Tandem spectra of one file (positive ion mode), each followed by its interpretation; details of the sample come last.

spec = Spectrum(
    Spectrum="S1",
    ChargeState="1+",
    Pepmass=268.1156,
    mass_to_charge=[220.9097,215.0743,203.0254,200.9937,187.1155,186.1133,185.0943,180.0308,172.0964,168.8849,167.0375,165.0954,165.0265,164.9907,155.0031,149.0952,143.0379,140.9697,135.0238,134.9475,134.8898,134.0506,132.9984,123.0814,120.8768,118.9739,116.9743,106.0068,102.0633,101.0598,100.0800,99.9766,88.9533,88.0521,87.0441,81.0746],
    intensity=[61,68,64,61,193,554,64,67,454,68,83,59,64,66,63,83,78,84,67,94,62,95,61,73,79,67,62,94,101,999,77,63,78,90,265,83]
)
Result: The ion is C11H19NNaO5+. Another ion of the same compound would help confirm this. Confidence 0.95. Retention 217 s.
Fragment ions: 87.0441: C4H7O2+ | 101.0598: C5H9O2+ | 123.0814: C8H11O+ | 149.0952: C10H13O+ | 172.0964: C8H14NO3+ (loss of C3H5NaO2) | 186.1133: C9H16NO3+ (loss of C2H3NaO2)

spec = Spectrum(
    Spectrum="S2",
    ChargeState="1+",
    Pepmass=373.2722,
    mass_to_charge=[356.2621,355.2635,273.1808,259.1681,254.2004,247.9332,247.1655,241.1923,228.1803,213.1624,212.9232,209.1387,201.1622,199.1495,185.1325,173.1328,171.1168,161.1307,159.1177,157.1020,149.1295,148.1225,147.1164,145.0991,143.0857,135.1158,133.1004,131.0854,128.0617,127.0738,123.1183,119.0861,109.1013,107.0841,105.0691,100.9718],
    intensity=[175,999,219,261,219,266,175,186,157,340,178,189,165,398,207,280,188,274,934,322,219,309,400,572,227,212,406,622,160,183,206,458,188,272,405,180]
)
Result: Ion formula probably C24H37O3+. Likely class: Steroids and steroid derivatives. Confidence 0.84. Retention 293 s.
Fragment ions: 105.0691: C8H9+ | 109.1013: C8H13+ | 119.0861: C9H11+ | 128.0617: C10H8+• | 131.0854: C10H11+ | 133.1004: C10H13+ | 143.0857: C11H11+ | 147.1164: C11H15+ | 157.1020: C12H13+ | 159.1177: C12H15+ | 171.1168: C13H15+ | 173.1328: C13H17+ | 185.1325: C14H17+ | 259.1681: C17H23O2+ | 355.2635: C24H35O2+ (loss of H2O)

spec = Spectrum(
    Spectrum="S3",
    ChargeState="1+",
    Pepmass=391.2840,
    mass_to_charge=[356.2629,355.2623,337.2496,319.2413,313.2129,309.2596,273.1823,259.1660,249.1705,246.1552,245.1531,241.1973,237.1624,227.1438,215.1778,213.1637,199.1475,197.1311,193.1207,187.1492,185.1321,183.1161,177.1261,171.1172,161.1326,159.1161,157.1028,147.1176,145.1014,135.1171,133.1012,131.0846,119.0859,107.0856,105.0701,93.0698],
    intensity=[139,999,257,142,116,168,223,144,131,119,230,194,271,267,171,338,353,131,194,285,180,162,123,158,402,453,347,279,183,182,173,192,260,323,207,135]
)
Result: The ion is C24H39O4+. Confidence 1.00. Retention 293 s.
Fragment ions: 93.0698: C7H9+ | 105.0701: C8H9+ | 107.0856: C8H11+ | 119.0859: C9H11+ | 131.0846: C10H11+ | 133.1012: C10H13+ | 135.1171: C10H15+ | 145.1014: C11H13+ | 147.1176: C11H15+ | 159.1161: C12H15+ | 161.1326: C12H17+ | 171.1172: C13H15+ | 183.1161: C14H15+ | 185.1321: C14H17+ | 199.1475: C15H19+ | 213.1637: C16H21+ | 245.1531: C16H21O2+ | 319.2413: C24H31+ (loss of H8O4) | 355.2623: C24H35O2+ (loss of 2 H2O)

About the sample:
Sample origin: Rattus norvegicus
Instrument: maXis
Preparation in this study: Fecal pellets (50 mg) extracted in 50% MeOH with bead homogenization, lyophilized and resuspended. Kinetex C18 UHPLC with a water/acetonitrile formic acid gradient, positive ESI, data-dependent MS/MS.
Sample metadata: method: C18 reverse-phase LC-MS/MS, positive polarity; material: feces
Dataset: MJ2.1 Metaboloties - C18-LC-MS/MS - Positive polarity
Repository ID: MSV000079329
